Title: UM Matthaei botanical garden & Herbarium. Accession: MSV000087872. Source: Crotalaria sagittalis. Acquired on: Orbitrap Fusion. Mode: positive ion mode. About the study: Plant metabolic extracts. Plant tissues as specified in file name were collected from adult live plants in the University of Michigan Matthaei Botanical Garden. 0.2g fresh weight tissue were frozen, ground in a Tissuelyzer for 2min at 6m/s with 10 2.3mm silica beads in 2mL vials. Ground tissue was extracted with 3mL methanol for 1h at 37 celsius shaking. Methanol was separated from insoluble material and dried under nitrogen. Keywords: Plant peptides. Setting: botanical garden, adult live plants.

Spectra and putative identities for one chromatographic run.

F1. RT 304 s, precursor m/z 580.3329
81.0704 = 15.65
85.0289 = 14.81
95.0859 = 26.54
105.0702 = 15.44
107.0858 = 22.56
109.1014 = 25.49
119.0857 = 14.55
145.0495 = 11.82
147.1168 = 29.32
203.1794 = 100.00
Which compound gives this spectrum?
C27H50NO12+; most likely C27H46O12 as [M+NH4]+. No structure assigned. Estimated probability 0.99.
Peaks:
- 203.1794: C15H23+
- 147.1168: C11H15+
- 145.0495: C6H9O4+
- 119.0857: C9H11+
- 109.1014: C8H13+
- 107.0858: C8H11+
- 105.0702: C8H9+
- 95.0859: C7H11+
- 85.0289: C4H5O2+
- 81.0704: C6H9+

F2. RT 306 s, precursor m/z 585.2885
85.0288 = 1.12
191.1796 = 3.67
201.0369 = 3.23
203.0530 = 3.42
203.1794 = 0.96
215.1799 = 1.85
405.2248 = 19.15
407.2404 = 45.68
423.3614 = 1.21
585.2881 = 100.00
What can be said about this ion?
C27H46NaO12+; most likely C27H46O12 as [M+Na]+. No structure assigned. Likely class: Prenol lipids. Estimated probability 0.98.
Peaks:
- 585.2881: C27H46NaO12+ precursor
- 407.2404: C21H36NaO6+
- 405.2248: C21H34NaO6+
- 215.1799: C16H23+
- 203.0530: C6H12NaO6+
- 201.0369: C6H10NaO6+
- 191.1796: C14H23+

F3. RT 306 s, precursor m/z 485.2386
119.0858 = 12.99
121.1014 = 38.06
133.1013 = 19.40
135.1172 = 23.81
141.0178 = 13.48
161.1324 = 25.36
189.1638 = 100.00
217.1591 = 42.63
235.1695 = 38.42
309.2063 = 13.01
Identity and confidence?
Composition C24H37O10+; not identified further. Estimated probability 0.97.
Peaks:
- 309.2063: C18H29O4+
- 235.1695: C15H23O2+
- 217.1591: C15H21O+
- 189.1638: C14H21+
- 161.1324: C12H17+
- 141.0178: C6H5O4+
- 135.1172: C10H15+
- 133.1013: C10H13+
- 121.1014: C9H13+
- 119.0858: C9H11+

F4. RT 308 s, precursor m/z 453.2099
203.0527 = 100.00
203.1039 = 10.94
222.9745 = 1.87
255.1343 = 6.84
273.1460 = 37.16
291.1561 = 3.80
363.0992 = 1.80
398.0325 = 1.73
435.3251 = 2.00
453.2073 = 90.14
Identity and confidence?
C21H34NaO9+; most likely C21H34O9 as [M+Na]+. No structure assigned. Likely class: Prenol lipids. Estimated probability 0.97.
Peaks:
- 453.2073: C21H34NaO9+ precursor
- 273.1460: C15H22NaO3+
- 203.1039: C11H16NaO2+
- 203.0527: C6H12NaO6+

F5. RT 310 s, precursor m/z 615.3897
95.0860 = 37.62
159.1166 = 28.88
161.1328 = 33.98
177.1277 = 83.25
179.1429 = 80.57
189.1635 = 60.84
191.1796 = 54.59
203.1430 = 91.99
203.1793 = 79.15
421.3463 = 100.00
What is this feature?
Level 3: related to the [M+H]+ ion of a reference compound, CC(=O)OCC1(C)C(OC(C)=O)CCC2(C)CC3CCC4=C(CC(=O)C5C4(C)CCC(OC(C)=O)C5(C)C)CC3(C)CC21, with +O (+15.9949 Da). Ion C36H55O8+, neutral C36H54O8. The link is tentative.
Peaks:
- 421.3463: C30H45O+
- 203.1793: C15H23+
- 203.1430: C14H19O+
- 191.1796: C14H23+
- 189.1635: C14H21+
- 179.1429: C12H19O+
- 177.1277: C12H17O+
- 161.1328: C12H17+
- 159.1166: C12H15+
- 95.0860: C7H11+

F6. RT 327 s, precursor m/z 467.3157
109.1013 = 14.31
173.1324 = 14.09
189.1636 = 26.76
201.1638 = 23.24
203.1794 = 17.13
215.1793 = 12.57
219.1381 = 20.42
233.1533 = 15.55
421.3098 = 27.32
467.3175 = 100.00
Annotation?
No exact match. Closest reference: a known compound, C=C(C)C1CCC2(C(=O)O)CCC3(C)C(CCC4C5(C)CCC(=O)C(C)(C)C5C(O)CC43C)C12 ([M+H-H2O]+ 453.3363), shifted by +13.9793 (+O -H2). Ion formula C30H43O4+. The formula is firmer than the structure.
Peaks:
- 467.3175: C30H43O4+ precursor
- 421.3098: C29H41O2+
- 233.1533: C15H21O2+
- 219.1381: C14H19O2+
- 215.1793: C16H23+
- 203.1794: C15H23+
- 201.1638: C15H21+
- 189.1636: C14H21+
- 173.1324: C13H17+
- 109.1013: C8H13+

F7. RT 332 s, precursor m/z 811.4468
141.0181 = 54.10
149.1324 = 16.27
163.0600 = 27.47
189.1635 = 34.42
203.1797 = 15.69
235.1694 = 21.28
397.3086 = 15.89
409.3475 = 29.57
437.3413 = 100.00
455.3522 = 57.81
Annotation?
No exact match. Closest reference: (3beta,5xi,9xi)-3-{[2-O-(beta-D-Glucopyranosyl)-beta-D-glucopyranosyl]oxy}-23-hydroxyolean-12-en-28-oic acid, CC1(C)CCC2(C(=O)O)CCC3(C)C(=CCC4C5(C)CCC(OC6OC(CO)C(O)C(O)C6OC6OC(CO)C(O)C(O)C6O)C(C)(CO)C5CCC43C)C2C1 ([M+H]+ 797.4682), shifted by +13.9793 (+O -H2). So [M+H]+ of C42H66O15. Probably CH2 oxidized to a carbonyl; the site is not known. The link is tentative.
Peaks:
- 455.3522: C30H47O3+
- 437.3413: C30H45O2+
- 409.3475: C29H45O+
- 397.3086: C27H41O2+
- 235.1694: C15H23O2+
- 203.1797: C15H23+
- 189.1635: C14H21+
- 163.0600: C6H11O5+
- 141.0181: C6H5O4+

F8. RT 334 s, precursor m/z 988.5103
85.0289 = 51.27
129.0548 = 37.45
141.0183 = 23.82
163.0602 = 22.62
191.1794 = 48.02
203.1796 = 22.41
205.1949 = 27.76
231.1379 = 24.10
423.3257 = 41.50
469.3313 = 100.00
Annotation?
C48H78NO20+; most likely C48H74O20 as [M+NH4]+. No structure assigned. Estimated probability 0.99.
Peaks:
- 469.3313: C30H45O4+
- 423.3257: C29H43O2+
- 231.1379: C15H19O2+
- 205.1949: C15H25+
- 203.1796: C15H23+
- 191.1794: C14H23+
- 163.0602: C6H11O5+
- 141.0183: C6H5O4+
- 129.0548: C6H9O3+
- 85.0289: C4H5O2+

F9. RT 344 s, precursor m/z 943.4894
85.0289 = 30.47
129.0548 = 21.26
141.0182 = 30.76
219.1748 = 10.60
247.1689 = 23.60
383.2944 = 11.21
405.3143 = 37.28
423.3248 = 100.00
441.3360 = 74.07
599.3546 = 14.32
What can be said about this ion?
C47H75O19+; most likely C47H74O19 as [M+H]+. No structure assigned. Estimated probability 0.95.
Peaks:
- 441.3360: C29H45O3+
- 423.3248: C29H43O2+
- 405.3143: C29H41O+
- 383.2944: C26H39O2+
- 247.1689: C16H23O2+
- 219.1748: C15H23O+
- 141.0182: C6H5O4+
- 129.0548: C6H9O3+
- 85.0289: C4H5O2+

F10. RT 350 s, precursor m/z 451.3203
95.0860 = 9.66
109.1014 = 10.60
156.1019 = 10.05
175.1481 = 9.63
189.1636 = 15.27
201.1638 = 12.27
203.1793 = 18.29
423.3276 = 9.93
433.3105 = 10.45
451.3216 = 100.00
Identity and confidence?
Composition C30H43O3+; not identified further. May be an in-source fragment. Estimated probability 1.00.
Peaks:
- 451.3216: C30H43O3+ precursor
- 433.3105: C30H41O2+
- 423.3276: C29H43O2+
- 203.1793: C15H23+
- 201.1638: C15H21+
- 189.1636: C14H21+
- 175.1481: C13H19+
- 109.1014: C8H13+
- 95.0860: C7H11+

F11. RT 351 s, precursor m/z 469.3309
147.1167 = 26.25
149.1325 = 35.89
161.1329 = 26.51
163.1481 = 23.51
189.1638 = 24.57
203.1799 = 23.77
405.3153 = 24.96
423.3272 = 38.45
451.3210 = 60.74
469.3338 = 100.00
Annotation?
Composition C30H45O4+; not identified further. Likely class: Prenol lipids. May be an in-source fragment. Estimated probability 1.00.
Peaks:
- 469.3338: C30H45O4+ precursor
- 451.3210: C30H43O3+
- 423.3272: C29H43O2+
- 405.3153: C29H41O+
- 203.1799: C15H23+
- 189.1638: C14H21+
- 163.1481: C12H19+
- 161.1329: C12H17+
- 147.1167: C11H15+

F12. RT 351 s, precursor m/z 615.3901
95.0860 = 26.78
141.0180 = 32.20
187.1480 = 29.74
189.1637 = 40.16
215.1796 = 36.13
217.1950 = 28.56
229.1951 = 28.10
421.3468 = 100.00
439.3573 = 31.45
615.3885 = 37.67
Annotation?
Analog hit: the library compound | CC(=O)OCC1(C)C(OC(C)=O)CCC2(C)CC3CCC4=C(CC(=O)C5C4(C)CCC(OC(C)=O)C5(C)C)CC3(C)CC21 | [M+H]+ | delta +15.9949 | +O. Formula C36H54O8, [M+H]+. Suggests an extra oxygen (hydroxylated or oxidized form). The formula is firmer than the structure.
Peaks:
- 615.3885: C36H55O8+ precursor
- 439.3573: C30H47O2+
- 421.3468: C30H45O+
- 229.1951: C17H25+
- 217.1950: C16H25+
- 215.1796: C16H23+
- 189.1637: C14H21+
- 187.1480: C14H19+
- 141.0180: C6H5O4+
- 95.0860: C7H11+

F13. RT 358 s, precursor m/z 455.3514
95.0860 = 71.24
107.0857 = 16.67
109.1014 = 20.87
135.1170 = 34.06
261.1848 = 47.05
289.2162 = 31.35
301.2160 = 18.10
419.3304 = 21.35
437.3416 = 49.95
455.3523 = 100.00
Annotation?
Composition C30H47O3+; not identified further. Likely class: Prenol lipids. May be an in-source fragment. Estimated probability 1.00.
Peaks:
- 455.3523: C30H47O3+ precursor
- 437.3416: C30H45O2+
- 419.3304: C30H43O+
- 301.2160: C20H29O2+
- 289.2162: C19H29O2+
- 261.1848: C17H25O2+
- 135.1170: C10H15+
- 109.1014: C8H13+
- 107.0857: C8H11+
- 95.0860: C7H11+

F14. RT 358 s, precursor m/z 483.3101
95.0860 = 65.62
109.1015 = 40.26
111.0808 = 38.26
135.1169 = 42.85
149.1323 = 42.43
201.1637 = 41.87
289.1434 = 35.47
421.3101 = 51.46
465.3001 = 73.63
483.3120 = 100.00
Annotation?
Composition C30H43O5+; not identified further. Estimated probability 0.99.
Peaks:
- 483.3120: C30H43O5+ precursor
- 465.3001: C30H41O4+
- 421.3101: C29H41O2+
- 289.1434: C17H21O4+
- 201.1637: C15H21+
- 135.1169: C10H15+
- 111.0808: C7H11O+
- 109.1015: C8H13+
- 95.0860: C7H11+

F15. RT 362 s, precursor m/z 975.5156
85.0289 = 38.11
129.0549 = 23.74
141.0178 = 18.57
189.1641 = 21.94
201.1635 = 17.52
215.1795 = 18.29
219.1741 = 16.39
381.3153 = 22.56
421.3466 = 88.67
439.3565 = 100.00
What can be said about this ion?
C48H79O20+; most likely C48H78O20 as [M+H]+. No structure assigned. Estimated probability 0.98.
Peaks:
- 439.3565: C30H47O2+
- 421.3466: C30H45O+
- 381.3153: C27H41O+
- 219.1741: C15H23O+
- 215.1795: C16H23+
- 201.1635: C15H21+
- 189.1641: C14H21+
- 141.0178: C6H5O4+
- 129.0549: C6H9O3+
- 85.0289: C4H5O2+

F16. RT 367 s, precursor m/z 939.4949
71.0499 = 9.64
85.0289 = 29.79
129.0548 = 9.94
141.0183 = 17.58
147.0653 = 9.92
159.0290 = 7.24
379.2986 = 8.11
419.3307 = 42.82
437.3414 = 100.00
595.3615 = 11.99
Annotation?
Composition C48H75O18+; not identified further. Estimated probability 0.98.
Peaks:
- 595.3615: C36H51O7+
- 437.3414: C30H45O2+
- 419.3307: C30H43O+
- 379.2986: C27H39O+
- 159.0290: C6H7O5+
- 147.0653: C6H11O4+
- 141.0183: C6H5O4+
- 129.0548: C6H9O3+
- 85.0289: C4H5O2+
- 71.0499: C4H7O+

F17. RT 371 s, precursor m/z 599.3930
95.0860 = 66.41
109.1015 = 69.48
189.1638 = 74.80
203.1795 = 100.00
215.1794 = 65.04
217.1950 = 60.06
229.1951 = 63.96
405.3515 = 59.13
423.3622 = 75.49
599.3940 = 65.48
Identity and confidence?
Composition C36H55O7+; not identified further. Estimated probability 1.00.
Peaks:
- 599.3940: C36H55O7+ precursor
- 423.3622: C30H47O+
- 405.3515: C30H45+
- 229.1951: C17H25+
- 217.1950: C16H25+
- 215.1794: C16H23+
- 203.1795: C15H23+
- 189.1638: C14H21+
- 109.1015: C8H13+
- 95.0860: C7H11+

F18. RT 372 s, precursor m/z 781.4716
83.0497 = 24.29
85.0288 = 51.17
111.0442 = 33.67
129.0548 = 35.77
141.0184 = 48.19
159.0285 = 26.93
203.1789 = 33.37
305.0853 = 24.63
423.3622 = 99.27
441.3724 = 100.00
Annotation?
C42H69O13+; most likely C42H68O13 as [M+H]+. No structure assigned. Likely class: Prenol lipids. Estimated probability 0.98.
Peaks:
- 441.3724: C30H49O2+
- 423.3622: C30H47O+
- 203.1789: C15H23+
- 159.0285: C6H7O5+
- 141.0184: C6H5O4+
- 129.0548: C6H9O3+
- 111.0442: C6H7O2+
- 85.0288: C4H5O2+
- 83.0497: C5H7O+

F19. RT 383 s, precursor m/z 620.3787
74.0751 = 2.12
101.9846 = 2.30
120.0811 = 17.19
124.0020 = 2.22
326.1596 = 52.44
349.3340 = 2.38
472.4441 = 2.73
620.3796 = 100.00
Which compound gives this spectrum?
Not annotated.

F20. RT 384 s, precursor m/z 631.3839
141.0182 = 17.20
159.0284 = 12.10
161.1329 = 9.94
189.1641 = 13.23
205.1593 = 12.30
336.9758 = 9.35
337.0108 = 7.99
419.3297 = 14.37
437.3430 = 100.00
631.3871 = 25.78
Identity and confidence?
Composition C36H55O9+; not identified further. Estimated probability 0.98.
Peaks:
- 631.3871: C36H55O9+ precursor
- 437.3430: C30H45O2+
- 419.3297: C30H43O+
- 205.1593: C14H21O+
- 189.1641: C14H21+
- 161.1329: C12H17+
- 159.0284: C6H7O5+
- 141.0182: C6H5O4+

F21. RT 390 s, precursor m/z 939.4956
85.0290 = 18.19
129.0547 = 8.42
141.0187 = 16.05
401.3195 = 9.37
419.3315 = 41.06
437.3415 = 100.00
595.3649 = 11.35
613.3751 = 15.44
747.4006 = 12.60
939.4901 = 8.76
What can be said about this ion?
Composition C48H75O18+; not identified further. Estimated probability 0.98.
Peaks:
- 939.4901: C48H75O18+ precursor
- 747.4006: C33H63O18+
- 613.3751: C36H53O8+
- 595.3649: C36H51O7+
- 437.3415: C30H45O2+
- 419.3315: C30H43O+
- 401.3195: C30H41+
- 141.0187: C6H5O4+
- 129.0547: C6H9O3+
- 85.0290: C4H5O2+

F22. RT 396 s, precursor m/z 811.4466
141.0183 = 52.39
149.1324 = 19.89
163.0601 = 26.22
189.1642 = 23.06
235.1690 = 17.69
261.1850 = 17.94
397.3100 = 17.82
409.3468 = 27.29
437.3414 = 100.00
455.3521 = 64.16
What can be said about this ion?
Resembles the [M+H]+ spectrum of (3beta,5xi,9xi)-3-{[2-O-(beta-D-Glucopyranosyl)-beta-D-glucopyranosyl]oxy}-23-hydroxyolean-12-en-28-oic acid (CC1(C)CCC2(C(=O)O)CCC3(C)C(=CCC4C5(C)CCC(OC6OC(CO)C(O)C(O)C6OC6OC(CO)C(O)C(O)C6O)C(C)(CO)C5CCC43C)C2C1, m/z 797.4682); the precursor differs by +O -H2. Formula C42H66O15, [M+H]+. The link is tentative.
Peaks:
- 455.3521: C30H47O3+
- 437.3414: C30H45O2+
- 409.3468: C29H45O+
- 397.3100: C27H41O2+
- 261.1850: C17H25O2+
- 235.1690: C15H23O2+
- 189.1642: C14H21+
- 163.0601: C6H11O5+
- 141.0183: C6H5O4+

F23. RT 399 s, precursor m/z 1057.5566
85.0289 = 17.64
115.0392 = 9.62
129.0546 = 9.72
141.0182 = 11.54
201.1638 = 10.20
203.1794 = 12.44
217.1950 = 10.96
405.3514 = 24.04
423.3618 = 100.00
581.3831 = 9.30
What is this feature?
Composition C53H85O21+; not identified further. Estimated probability 0.94.
Peaks:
- 423.3618: C30H47O+
- 405.3514: C30H45+
- 217.1950: C16H25+
- 203.1794: C15H23+
- 201.1638: C15H21+
- 141.0182: C6H5O4+
- 129.0546: C6H9O3+
- 115.0392: C5H7O3+
- 85.0289: C4H5O2+

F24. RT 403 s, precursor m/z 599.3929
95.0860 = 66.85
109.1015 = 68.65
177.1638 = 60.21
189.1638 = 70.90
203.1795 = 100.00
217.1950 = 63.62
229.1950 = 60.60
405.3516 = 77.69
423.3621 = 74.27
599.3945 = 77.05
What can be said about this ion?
Composition C36H55O7+; not identified further. Estimated probability 1.00.
Peaks:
- 599.3945: C36H55O7+ precursor
- 423.3621: C30H47O+
- 405.3516: C30H45+
- 229.1950: C17H25+
- 217.1950: C16H25+
- 203.1795: C15H23+
- 189.1638: C14H21+
- 177.1638: C13H21+
- 109.1015: C8H13+
- 95.0860: C7H11+

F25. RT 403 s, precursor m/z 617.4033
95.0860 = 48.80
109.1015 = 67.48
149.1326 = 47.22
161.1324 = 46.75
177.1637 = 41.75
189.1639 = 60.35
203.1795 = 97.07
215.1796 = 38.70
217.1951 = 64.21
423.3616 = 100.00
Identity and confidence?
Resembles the [M+H]+ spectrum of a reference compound (CC(=O)OCC1(C)C(OC(C)=O)CCC2(C)CC3CCC4=C(CC(=O)C5C4(C)CCC(OC(C)=O)C5(C)C)CC3(C)CC21, m/z 599.3942); the precursor differs by +H2O. Ion formula C36H57O8+. Most simply water added: a hydrated form, or a less dehydrated ion of the same compound, position undetermined. The formula is firmer than the structure.
Peaks:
- 423.3616: C30H47O+
- 217.1951: C16H25+
- 215.1796: C16H23+
- 203.1795: C15H23+
- 189.1639: C14H21+
- 177.1637: C13H21+
- 161.1324: C12H17+
- 109.1015: C8H13+
- 95.0860: C7H11+

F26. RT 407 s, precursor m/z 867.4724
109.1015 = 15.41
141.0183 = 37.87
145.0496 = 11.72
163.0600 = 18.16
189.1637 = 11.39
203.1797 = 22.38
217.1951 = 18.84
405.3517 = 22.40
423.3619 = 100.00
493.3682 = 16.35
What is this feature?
Composition C45H71O16+; not identified further. Estimated probability 0.93.
Peaks:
- 493.3682: C33H49O3+
- 423.3619: C30H47O+
- 405.3517: C30H45+
- 217.1951: C16H25+
- 203.1797: C15H23+
- 189.1637: C14H21+
- 163.0600: C6H11O5+
- 145.0496: C6H9O4+
- 141.0183: C6H5O4+
- 109.1015: C8H13+

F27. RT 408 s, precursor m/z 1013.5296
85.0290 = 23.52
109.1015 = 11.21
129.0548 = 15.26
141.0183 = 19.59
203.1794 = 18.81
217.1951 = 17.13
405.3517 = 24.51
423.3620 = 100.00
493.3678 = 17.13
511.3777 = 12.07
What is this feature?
Composition C51H81O20+; not identified further. Estimated probability 0.93.
Peaks:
- 511.3777: C33H51O4+
- 493.3678: C33H49O3+
- 423.3620: C30H47O+
- 405.3517: C30H45+
- 217.1951: C16H25+
- 203.1794: C15H23+
- 141.0183: C6H5O4+
- 129.0548: C6H9O3+
- 109.1015: C8H13+
- 85.0290: C4H5O2+
Candidates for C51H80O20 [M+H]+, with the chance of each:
- CC1OC(OC2C(OC3C(OC4CCC5(C)C(CCC6(C)C5CC=C5C7CC(C)(C)CC(OC=CC(=O)O)C7(C)CCC56C)C4(C)CO)OC(C(=O)O)C(O)C3O)OC(CO)C(O)C2O)C(O)C(O)C1O 0.20
- not listed 0.80

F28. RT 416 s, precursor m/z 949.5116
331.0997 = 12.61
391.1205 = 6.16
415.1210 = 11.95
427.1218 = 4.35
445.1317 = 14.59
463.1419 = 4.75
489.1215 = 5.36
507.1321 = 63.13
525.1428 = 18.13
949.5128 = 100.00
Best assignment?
[M+Na]+ of C48H78O17; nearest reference CC1(C)C(OC2OC(C(=O)O)C(O)C(O)C2OC2OC(CO)C(O)C(O)C2OC2OC(C)C(O)C(O)C2O)CCC2(C)C1CCC1(C)C2CC=C2C3CC(C)(C)CC(O)C3(C)CCC21C, or a close isomer. Class: Lipids and lipid-like molecules > Prenol lipids.
Peaks:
- 949.5128: C48H78NaO17+ precursor
- 507.1321: C18H28NaO15+
- 489.1215: C18H26NaO14+
- 463.1419: C17H28NaO13+
- 445.1317: C17H26NaO12+
- 415.1210: C16H24NaO11+
- 391.1205: C14H24NaO11+
- 331.0997: C12H20NaO9+

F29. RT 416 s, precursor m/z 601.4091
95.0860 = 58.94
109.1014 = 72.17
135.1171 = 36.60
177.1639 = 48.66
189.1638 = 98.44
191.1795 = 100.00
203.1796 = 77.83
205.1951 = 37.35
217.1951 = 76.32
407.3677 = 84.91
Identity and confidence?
Composition C36H57O7+; not identified further. Likely class: Prenol lipids. Estimated probability 0.99.
Peaks:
- 407.3677: C30H47+
- 217.1951: C16H25+
- 205.1951: C15H25+
- 203.1796: C15H23+
- 191.1795: C14H23+
- 189.1638: C14H21+
- 177.1639: C13H21+
- 135.1171: C10H15+
- 109.1014: C8H13+
- 95.0860: C7H11+
Candidates, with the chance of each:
- CC1(C)CCC2(C(=O)OC3OC(CO)C(O)C(O)C3O)CCC3(C)C(=CCC4C5(C)CCC(O)C(C)(C)C5CCC43C)C2C1 as [M+H-H2O]+ 0.26
- Vitalboside A, CC1(C)CCC2(C(=O)O)CCC3(C)C(=CCC4C5(C)CCC(OC6OC(CO)C(O)C(O)C6O)C(C)(C)C5CCC43C)C2C1 as [M+H-H2O]+ 0.03
- CC1(C)CCC2(C(=O)O)C(O)CC3(C)C(=CCC4C5(C)CCC(OC(=O)CC(C)(C)C(=O)O)C(C)(C)C5CCC43C)C2C1 as [M+H]+ 0.03
- not listed 0.68

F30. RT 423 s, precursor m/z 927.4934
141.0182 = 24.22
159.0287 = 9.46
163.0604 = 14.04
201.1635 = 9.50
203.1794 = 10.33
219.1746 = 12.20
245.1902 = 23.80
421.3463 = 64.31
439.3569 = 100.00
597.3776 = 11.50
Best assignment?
C47H75O18+; most likely C47H74O18 as [M+H]+. No structure assigned. Estimated probability 0.92.
Peaks:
- 597.3776: C36H53O7+
- 439.3569: C30H47O2+
- 421.3463: C30H45O+
- 245.1902: C17H25O+
- 219.1746: C15H23O+
- 203.1794: C15H23+
- 201.1635: C15H21+
- 163.0604: C6H11O5+
- 159.0287: C6H7O5+
- 141.0182: C6H5O4+

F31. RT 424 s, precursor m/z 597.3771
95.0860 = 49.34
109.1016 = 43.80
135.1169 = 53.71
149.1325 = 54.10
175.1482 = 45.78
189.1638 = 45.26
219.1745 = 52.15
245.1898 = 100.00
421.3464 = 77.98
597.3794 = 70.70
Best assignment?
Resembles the [M+H]+ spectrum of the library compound (CC(=O)OCC1(C)C(OC(C)=O)CCC2(C)CC3CCC4=C(CC(=O)C5C4(C)CCC(OC(C)=O)C5(C)C)CC3(C)CC21, m/z 599.3942); the precursor differs by -H2. That gives C36H52O7 ([M+H]+). The formula is firmer than the structure.
Peaks:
- 597.3794: C36H53O7+ precursor
- 421.3464: C30H45O+
- 245.1898: C17H25O+
- 219.1745: C15H23O+
- 189.1638: C14H21+
- 175.1482: C13H19+
- 135.1169: C10H15+
- 109.1016: C8H13+
- 95.0860: C7H11+

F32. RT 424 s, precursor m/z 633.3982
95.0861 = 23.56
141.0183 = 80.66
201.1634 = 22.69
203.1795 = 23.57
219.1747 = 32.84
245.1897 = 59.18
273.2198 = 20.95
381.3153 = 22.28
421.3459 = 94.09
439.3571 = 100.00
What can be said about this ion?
Composition C36H57O9+; not identified further. Estimated probability 0.94.
Peaks:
- 439.3571: C30H47O2+
- 421.3459: C30H45O+
- 381.3153: C27H41O+
- 245.1897: C17H25O+
- 219.1747: C15H23O+
- 203.1795: C15H23+
- 201.1634: C15H21+
- 141.0183: C6H5O4+
- 95.0861: C7H11+

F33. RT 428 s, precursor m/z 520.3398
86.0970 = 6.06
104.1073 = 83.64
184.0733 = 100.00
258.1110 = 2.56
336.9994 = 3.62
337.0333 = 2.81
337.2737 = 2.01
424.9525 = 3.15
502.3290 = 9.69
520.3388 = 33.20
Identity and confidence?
lysophosphatidylcholine; LPC 18:2; C26H50NO7P; [M+H]+.
Peaks:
- 520.3388: C26H51NO7P+ precursor
- 502.3290: C26H49NO6P+
- 184.0733: C5H15NO4P+
- 104.1073: C5H14NO+
- 86.0970: C5H12N+

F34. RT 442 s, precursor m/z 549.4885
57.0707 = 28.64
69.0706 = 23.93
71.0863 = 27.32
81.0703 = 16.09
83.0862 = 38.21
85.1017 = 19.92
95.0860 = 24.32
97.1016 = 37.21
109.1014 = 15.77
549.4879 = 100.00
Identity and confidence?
Composition C35H65O4+; not identified further. Estimated probability 0.99.
Peaks:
- 549.4879: C35H65O4+ precursor
- 109.1014: C8H13+
- 97.1016: C7H13+
- 95.0860: C7H11+
- 85.1017: C6H13+
- 83.0862: C6H11+
- 81.0703: C6H9+
- 71.0863: C5H11+
- 69.0706: C5H9+
- 57.0707: C4H9+

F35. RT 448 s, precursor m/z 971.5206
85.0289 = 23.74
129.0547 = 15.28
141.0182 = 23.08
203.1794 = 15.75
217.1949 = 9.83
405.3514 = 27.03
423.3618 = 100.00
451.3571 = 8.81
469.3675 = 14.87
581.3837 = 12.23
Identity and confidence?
C49H79O19+; most likely C49H78O19 as [M+H]+. No structure assigned. Estimated probability 0.97.
Peaks:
- 581.3837: C36H53O6+
- 469.3675: C31H49O3+
- 451.3571: C31H47O2+
- 423.3618: C30H47O+
- 405.3514: C30H45+
- 217.1949: C16H25+
- 203.1794: C15H23+
- 141.0182: C6H5O4+
- 129.0547: C6H9O3+
- 85.0289: C4H5O2+

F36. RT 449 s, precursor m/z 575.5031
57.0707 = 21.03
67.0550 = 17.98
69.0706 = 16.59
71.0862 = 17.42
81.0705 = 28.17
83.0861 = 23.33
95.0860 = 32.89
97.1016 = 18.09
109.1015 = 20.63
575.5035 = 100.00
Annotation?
C37H67O4+; most likely C37H68O5 as [M+H-H2O]+. No structure assigned. Estimated probability 0.95.
Peaks:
- 575.5035: C37H67O4+ precursor
- 109.1015: C8H13+
- 97.1016: C7H13+
- 95.0860: C7H11+
- 83.0861: C6H11+
- 81.0705: C6H9+
- 71.0862: C5H11+
- 69.0706: C5H9+
- 67.0550: C5H7+
- 57.0707: C4H9+

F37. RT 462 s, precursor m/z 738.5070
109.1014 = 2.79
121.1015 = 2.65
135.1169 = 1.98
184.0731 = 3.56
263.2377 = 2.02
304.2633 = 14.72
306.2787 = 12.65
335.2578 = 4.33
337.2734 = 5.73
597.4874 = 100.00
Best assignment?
Lipid: PE 36:5 (C41H72NO8P, [M+H]+).
Peaks:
- 597.4874: C39H65O4+
- 337.2734: C21H37O3+
- 335.2578: C21H35O3+
- 306.2787: C20H36NO+
- 304.2633: C20H34NO+

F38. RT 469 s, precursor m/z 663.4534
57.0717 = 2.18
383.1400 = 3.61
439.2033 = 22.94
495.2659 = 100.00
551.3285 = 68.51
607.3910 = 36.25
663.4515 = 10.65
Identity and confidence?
[M+H]+, C42H63O4P, CC(C)(C)c1ccc(OP(=O)(Oc2ccc(C(C)(C)C)cc2C(C)(C)C)Oc2ccc(C(C)(C)C)cc2C(C)(C)C)c(C(C)(C)C)c1, Tris(2,4-di-tert-butylphenyl)phosphate [level 2]. Compound class: Organic acids and derivatives > Organic phosphoric acids and derivatives.
Peaks:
- 663.4515: C42H64O4P+ precursor
- 607.3910: C38H56O4P+
- 551.3285: C34H48O4P+
- 495.2659: C30H40O4P+
- 439.2033: C26H32O4P+
- 383.1400: C22H24O4P+
